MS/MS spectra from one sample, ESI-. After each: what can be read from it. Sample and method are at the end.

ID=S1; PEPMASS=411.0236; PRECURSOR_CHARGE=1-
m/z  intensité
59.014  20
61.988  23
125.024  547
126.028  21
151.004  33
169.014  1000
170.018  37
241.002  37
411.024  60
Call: C13H15O13S-; most likely C13H16O13S as [M-H]-. No structure assigned. Energy setting: 27.5.
Peaks: 411.024 C13H15O13S- precursor; 169.014 C7H5O5-; 125.024 C6H5O3-

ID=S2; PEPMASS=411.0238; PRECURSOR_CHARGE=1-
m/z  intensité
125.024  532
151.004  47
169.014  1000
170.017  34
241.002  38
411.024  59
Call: C13H15O13S-; most likely C13H16O13S as [M-H]-. No structure assigned. Energy setting: 27.5.
Peaks: 411.024 C13H15O13S- precursor; 169.014 C7H5O5-; 125.024 C6H5O3-

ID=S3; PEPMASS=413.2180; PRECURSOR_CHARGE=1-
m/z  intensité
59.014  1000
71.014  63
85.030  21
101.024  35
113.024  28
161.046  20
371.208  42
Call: C21H33O8-; most likely C21H34O8 as [M-H]-. No structure assigned. Energy setting: 27.5.
Candidates for C21H34O8 [M-H]-, with the chance of each: 10% CC(=O)OC1C(OC(C)CCC2C(C)=CC(=O)CC2(C)C)OC(CO)C(O)C1O (in silico); 90% none of these
Peaks: 371.208 C19H31O7- loss of C2H2O; 71.014 C3H3O2-; 59.014 C2H3O2-

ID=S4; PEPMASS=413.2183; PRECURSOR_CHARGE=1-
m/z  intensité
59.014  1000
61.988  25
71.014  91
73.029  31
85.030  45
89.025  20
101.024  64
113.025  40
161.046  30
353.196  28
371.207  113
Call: Ion formula C21H33O8-; adduct and structure open. Energy setting: 27.5.
Peaks: 113.025 C5H5O3-; 101.024 C4H5O3-; 85.030 C4H5O2-; 71.014 C3H3O2-; 59.014 C2H3O2-

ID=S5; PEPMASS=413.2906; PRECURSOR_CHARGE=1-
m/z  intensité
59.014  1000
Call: Ion formula C23H41O6-; adduct and structure open. Energy setting: 27.5.
Peaks: 59.014 C2H3O2-

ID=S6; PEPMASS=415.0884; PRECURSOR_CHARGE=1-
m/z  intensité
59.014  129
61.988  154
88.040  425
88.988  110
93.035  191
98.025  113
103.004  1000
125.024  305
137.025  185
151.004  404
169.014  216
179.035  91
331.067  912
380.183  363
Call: Ion formula C17H19O12-; adduct and structure open. Energy setting: 27.5.
Peaks: 179.035 C9H7O4-; 169.014 C7H5O5-; 137.025 C7H5O3-; 125.024 C6H5O3-; 103.004 C3H3O4-; 93.035 C6H5O-; 88.988 C2HO4-; 59.014 C2H3O2-

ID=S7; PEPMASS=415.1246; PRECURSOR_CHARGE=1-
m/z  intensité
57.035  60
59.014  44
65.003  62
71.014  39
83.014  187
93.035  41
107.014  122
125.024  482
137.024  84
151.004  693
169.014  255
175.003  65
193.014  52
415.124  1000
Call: C18H23O11-; most likely C18H24O11 as [M-H]-. No structure assigned. Energy setting: 27.5.
Peaks: 415.124 C18H23O11- precursor; 193.014 C9H5O5-; 169.014 C7H5O5-; 137.024 C7H5O3-; 125.024 C6H5O3-; 93.035 C6H5O-; 83.014 C4H3O2-; 71.014 C3H3O2-; 65.003 C4HO-; 59.014 C2H3O2-; 57.035 C3H5O-

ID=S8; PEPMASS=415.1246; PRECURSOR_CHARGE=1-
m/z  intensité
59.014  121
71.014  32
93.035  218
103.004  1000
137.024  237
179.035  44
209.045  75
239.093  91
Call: C18H23O11-; most likely C18H24O11 as [M-H]-. No structure assigned. Energy setting: 27.5.
Peaks: 239.093 C12H15O5-; 209.045 C10H9O5-; 179.035 C9H7O4-; 137.024 C7H5O3-; 103.004 C3H3O4-; 93.035 C6H5O-; 59.014 C2H3O2-

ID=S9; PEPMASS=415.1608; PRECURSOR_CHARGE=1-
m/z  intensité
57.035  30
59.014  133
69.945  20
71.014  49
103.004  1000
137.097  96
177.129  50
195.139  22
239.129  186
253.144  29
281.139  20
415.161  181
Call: C19H27O10-; most likely C19H28O10 as [M-H]-. No structure assigned. Energy setting: 27.5.
Peaks: 415.161 C19H27O10- precursor; 239.129 C13H19O4-; 177.129 C12H17O-; 137.097 C9H13O-; 103.004 C3H3O4-; 71.014 C3H3O2-; 59.014 C2H3O2-

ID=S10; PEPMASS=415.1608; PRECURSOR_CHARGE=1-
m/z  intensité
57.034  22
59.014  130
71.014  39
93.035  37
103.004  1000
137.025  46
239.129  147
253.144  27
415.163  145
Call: C19H27O10-; most likely C19H28O10 as [M-H]-. No structure assigned. Energy setting: 27.5.
Peaks: 415.163 C19H27O10- precursor; 239.129 C13H19O4-; 137.025 C7H5O3-; 103.004 C3H3O4-; 59.014 C2H3O2-

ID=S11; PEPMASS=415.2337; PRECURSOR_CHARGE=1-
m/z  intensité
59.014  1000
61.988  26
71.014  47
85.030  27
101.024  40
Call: Ion formula C21H35O8-; adduct and structure open. Energy setting: 27.5.
Peaks: 101.024 C4H5O3-; 71.014 C3H3O2-; 59.014 C2H3O2-

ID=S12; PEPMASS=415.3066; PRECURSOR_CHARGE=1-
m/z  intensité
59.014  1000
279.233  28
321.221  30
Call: Ion formula C23H43O6-; adduct and structure open. Energy setting: 27.5.
Peaks: 59.014 C2H3O2-

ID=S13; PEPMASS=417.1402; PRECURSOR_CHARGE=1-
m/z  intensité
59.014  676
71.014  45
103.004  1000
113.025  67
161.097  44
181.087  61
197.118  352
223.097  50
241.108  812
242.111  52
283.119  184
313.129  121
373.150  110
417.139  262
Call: C18H25O11-; most likely C18H26O11 as [M-H]-. No structure assigned. Energy setting: 27.5.
Peaks: 417.139 C18H25O11- precursor; 283.119 C14H19O6-; 241.108 C12H17O5-; 197.118 C11H17O3-; 181.087 C10H13O3-; 161.097 C11H13O-; 113.025 C5H5O3-; 103.004 C3H3O4-; 71.014 C3H3O2-; 59.014 C2H3O2-

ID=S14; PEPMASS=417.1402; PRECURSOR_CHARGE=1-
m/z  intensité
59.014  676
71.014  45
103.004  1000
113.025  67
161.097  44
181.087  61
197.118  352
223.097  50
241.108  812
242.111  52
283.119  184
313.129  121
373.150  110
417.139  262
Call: C18H25O11-; most likely C18H26O11 as [M-H]-. No structure assigned. Energy setting: 27.5.
Peaks: 417.139 C18H25O11- precursor; 283.119 C14H19O6-; 241.108 C12H17O5-; 197.118 C11H17O3-; 181.087 C10H13O3-; 161.097 C11H13O-; 113.025 C5H5O3-; 103.004 C3H3O4-; 71.014 C3H3O2-; 59.014 C2H3O2-

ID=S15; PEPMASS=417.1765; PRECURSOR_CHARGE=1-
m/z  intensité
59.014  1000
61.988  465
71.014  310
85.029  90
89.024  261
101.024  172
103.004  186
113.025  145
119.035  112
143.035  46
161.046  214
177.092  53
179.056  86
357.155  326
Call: Ion formula C19H29O10-; adduct and structure open. Energy setting: 27.5.
Peaks: 179.056 C6H11O6-; 177.092 C11H13O2-; 161.046 C6H9O5-; 143.035 C6H7O4-; 119.035 C4H7O4-; 113.025 C5H5O3-; 103.004 C3H3O4-; 101.024 C4H5O3-; 89.024 C3H5O3-; 85.029 C4H5O2-; 71.014 C3H3O2-; 59.014 C2H3O2-

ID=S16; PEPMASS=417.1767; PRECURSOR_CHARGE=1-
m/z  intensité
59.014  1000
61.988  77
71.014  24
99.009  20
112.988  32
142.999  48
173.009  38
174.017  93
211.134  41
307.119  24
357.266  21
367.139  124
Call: Ion formula C19H29O10-; adduct and structure open. Energy setting: 27.5.
Peaks: 211.134 C12H19O3-; 142.999 C5H3O5-; 59.014 C2H3O2-

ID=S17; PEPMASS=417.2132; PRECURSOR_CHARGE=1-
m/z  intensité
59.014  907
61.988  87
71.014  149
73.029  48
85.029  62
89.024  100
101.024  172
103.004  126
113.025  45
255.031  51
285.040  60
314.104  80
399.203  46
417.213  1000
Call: C20H33O9-; most likely C20H34O9 as [M-H]-. No structure assigned. Energy setting: 27.5.
Peaks: 417.213 C20H33O9- precursor; 399.203 C20H31O8- loss of H2O; 113.025 C5H5O3-; 103.004 C3H3O4-; 101.024 C4H5O3-; 89.024 C3H5O3-; 85.029 C4H5O2-; 73.029 C3H5O2-; 71.014 C3H3O2-; 59.014 C2H3O2-

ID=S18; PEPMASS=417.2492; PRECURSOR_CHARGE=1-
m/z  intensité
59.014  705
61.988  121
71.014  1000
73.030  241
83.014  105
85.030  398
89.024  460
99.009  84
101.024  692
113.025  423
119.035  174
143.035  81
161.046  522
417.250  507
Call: Ion formula C21H37O8-; adduct and structure open. Likely class: Prenol lipids. Energy setting: 27.5.
Peaks: 417.250 C21H37O8- precursor; 161.046 C6H9O5-; 143.035 C6H7O4-; 119.035 C4H7O4-; 113.025 C5H5O3-; 101.024 C4H5O3-; 99.009 C4H3O3-; 89.024 C3H5O3-; 85.030 C4H5O2-; 83.014 C4H3O2-; 73.030 C3H5O2-; 71.014 C3H3O2-; 59.014 C2H3O2-

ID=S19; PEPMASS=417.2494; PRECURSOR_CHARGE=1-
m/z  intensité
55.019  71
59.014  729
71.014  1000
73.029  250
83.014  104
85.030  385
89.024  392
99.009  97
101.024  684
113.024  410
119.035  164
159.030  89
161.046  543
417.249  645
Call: C21H37O8-; most likely C21H38O8 as [M-H]-. No structure assigned. Likely class: Prenol lipids. Energy setting: 27.5.
Peaks: 417.249 C21H37O8- precursor; 161.046 C6H9O5-; 159.030 C6H7O5-; 119.035 C4H7O4-; 113.024 C5H5O3-; 101.024 C4H5O3-; 99.009 C4H3O3-; 89.024 C3H5O3-; 85.030 C4H5O2-; 83.014 C4H3O2-; 73.029 C3H5O2-; 71.014 C3H3O2-; 59.014 C2H3O2-; 55.019 C3H3O-

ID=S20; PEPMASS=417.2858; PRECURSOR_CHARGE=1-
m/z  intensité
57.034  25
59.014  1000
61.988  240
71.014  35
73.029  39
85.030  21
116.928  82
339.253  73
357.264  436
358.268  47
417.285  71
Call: Ion formula C22H41O7-; adduct and structure open. Likely class: Prenol lipids. Energy setting: 27.5.
Peaks: 417.285 C22H41O7- precursor; 59.014 C2H3O2-

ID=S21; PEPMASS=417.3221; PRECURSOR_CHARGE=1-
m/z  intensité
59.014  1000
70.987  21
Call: Ion formula C23H45O6-; adduct and structure open. Energy setting: 27.5.
Peaks: 59.014 C2H3O2-

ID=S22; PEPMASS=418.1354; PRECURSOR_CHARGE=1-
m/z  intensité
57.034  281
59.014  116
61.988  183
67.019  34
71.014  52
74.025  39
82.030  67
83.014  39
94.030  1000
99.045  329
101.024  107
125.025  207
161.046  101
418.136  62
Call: Ion formula probably C17H24NO11-. Energy setting: 27.5.
Peaks: 418.136 C17H24NO11- precursor; 161.046 C6H9O5-; 125.025 C6H5O3-; 101.024 C4H5O3-; 99.045 C5H7O2-; 94.030 C5H4NO-; 82.030 C4H4NO-; 71.014 C3H3O2-; 59.014 C2H3O2-; 57.034 C3H5O-

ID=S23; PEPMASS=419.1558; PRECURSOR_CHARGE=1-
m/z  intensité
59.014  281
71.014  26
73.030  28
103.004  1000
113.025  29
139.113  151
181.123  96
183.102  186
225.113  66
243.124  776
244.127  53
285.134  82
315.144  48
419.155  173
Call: C18H27O11-; most likely C18H28O11 as [M-H]-. No structure assigned. Energy setting: 27.5.
Peaks: 419.155 C18H27O11- precursor; 225.113 C12H17O4-; 183.102 C10H15O3-; 181.123 C11H17O2-; 139.113 C9H15O-; 103.004 C3H3O4-; 59.014 C2H3O2-

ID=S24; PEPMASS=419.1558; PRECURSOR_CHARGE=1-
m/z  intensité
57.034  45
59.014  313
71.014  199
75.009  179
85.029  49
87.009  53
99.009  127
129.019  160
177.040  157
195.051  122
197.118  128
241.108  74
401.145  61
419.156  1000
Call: Ion formula C18H27O11-; adduct and structure open. Energy setting: 27.5.
Peaks: 419.156 C18H27O11- precursor; 241.108 C12H17O5-; 197.118 C11H17O3-; 195.051 C6H11O7-; 177.040 C6H9O6-; 129.019 C5H5O4-; 99.009 C4H3O3-; 87.009 C3H3O3-; 85.029 C4H5O2-; 75.009 C2H3O3-; 71.014 C3H3O2-; 59.014 C2H3O2-; 57.034 C3H5O-

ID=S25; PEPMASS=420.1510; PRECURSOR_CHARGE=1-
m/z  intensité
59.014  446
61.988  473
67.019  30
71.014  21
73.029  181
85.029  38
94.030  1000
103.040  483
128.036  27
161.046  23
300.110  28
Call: Ion formula probably C17H26NO11-. Energy setting: 27.5.
Peaks: 103.040 C4H7O3-; 94.030 C5H4NO-; 73.029 C3H5O2-; 59.014 C2H3O2-

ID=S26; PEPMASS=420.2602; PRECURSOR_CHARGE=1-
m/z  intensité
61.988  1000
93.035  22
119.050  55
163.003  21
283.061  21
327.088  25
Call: Ion formula probably C20H38NO8-. Energy setting: 27.5.
Peaks: 119.050 C8H7O-

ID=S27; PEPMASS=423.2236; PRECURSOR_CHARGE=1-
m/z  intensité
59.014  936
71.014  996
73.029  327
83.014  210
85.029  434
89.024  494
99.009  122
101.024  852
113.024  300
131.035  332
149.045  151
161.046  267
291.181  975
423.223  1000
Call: Ion formula C19H35O10-; adduct and structure open. Likely class: Fatty Acyls. Energy setting: 27.5.
Peaks: 423.223 C19H35O10- precursor; 161.046 C6H9O5-; 149.045 C5H9O5-; 131.035 C5H7O4-; 113.024 C5H5O3-; 101.024 C4H5O3-; 99.009 C4H3O3-; 89.024 C3H5O3-; 85.029 C4H5O2-; 83.014 C4H3O2-; 73.029 C3H5O2-; 71.014 C3H3O2-; 59.014 C2H3O2-

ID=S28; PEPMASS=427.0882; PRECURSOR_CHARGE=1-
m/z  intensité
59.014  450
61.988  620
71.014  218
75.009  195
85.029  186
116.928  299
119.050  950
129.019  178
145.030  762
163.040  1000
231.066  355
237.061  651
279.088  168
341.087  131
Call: Ion formula C18H19O12-; adduct and structure open. Energy setting: 27.5.
Peaks: 279.088 C14H15O6-; 237.061 C8H13O8-; 163.040 C9H7O3-; 145.030 C9H5O2-; 129.019 C5H5O4-; 119.050 C8H7O-; 85.029 C4H5O2-; 75.009 C2H3O3-; 71.014 C3H3O2-; 59.014 C2H3O2-

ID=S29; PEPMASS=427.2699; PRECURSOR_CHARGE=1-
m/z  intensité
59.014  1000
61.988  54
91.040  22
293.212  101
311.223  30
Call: Ion formula C23H39O7-; adduct and structure open. Energy setting: 27.5.
Peaks: 293.212 C18H29O3-; 59.014 C2H3O2-

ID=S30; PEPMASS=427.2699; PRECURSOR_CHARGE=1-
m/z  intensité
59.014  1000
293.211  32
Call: Ion formula C23H39O7-; adduct and structure open. Energy setting: 27.5.
Peaks: 59.014 C2H3O2-

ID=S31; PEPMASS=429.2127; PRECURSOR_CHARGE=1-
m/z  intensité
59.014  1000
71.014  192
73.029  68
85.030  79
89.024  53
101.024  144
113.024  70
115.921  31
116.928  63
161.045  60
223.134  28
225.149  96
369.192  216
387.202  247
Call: Ion formula C21H33O9-; adduct and structure open. Energy setting: 27.5.
Peaks: 387.202 C19H31O8- loss of C2H2O; 369.192 C19H29O7- loss of C2H4O2; 225.149 C13H21O3-; 161.045 C6H9O5-; 113.024 C5H5O3-; 101.024 C4H5O3-; 89.024 C3H5O3-; 85.030 C4H5O2-; 73.029 C3H5O2-; 71.014 C3H3O2-; 59.014 C2H3O2-

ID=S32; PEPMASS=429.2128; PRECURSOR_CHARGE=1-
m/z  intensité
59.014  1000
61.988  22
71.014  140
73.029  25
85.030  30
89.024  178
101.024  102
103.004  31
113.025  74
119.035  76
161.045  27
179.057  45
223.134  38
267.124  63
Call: C21H33O9-; most likely C21H34O9 as [M-H]-. No structure assigned. Energy setting: 27.5.
Peaks: 267.124 C14H19O5-; 179.057 C6H11O6-; 119.035 C4H7O4-; 113.025 C5H5O3-; 101.024 C4H5O3-; 89.024 C3H5O3-; 71.014 C3H3O2-; 59.014 C2H3O2-

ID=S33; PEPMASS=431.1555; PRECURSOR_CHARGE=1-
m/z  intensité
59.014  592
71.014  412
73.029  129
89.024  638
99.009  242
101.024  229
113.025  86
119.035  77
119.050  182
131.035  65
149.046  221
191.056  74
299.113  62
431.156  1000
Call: C19H28O11, seen as [M-H]-. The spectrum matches osmanthuside H, OCC1(O)COC(OCC2OC(OCCc3ccc(O)cc3)C(O)C(O)C2O)C1O (MSI level 2). The spectrum does not separate it from Darendoside A (OCC1OC(OCCc2ccc(O)cc2)C(OC2OCC(O)(CO)C2O)C(O)C1O). Class: Organooxygen compounds. Energy setting: 27.5.
Peaks: 431.156 C19H27O11- precursor; 149.046 C5H9O5-; 131.035 C5H7O4-; 119.050 C8H7O-; 119.035 C4H7O4-; 113.025 C5H5O3-; 101.024 C4H5O3-; 99.009 C4H3O3-; 89.024 C3H5O3-; 73.029 C3H5O2-; 71.014 C3H3O2-; 59.014 C2H3O2-

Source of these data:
Study organism: Sedum alfredii
Instrument: Q Exactive
Title: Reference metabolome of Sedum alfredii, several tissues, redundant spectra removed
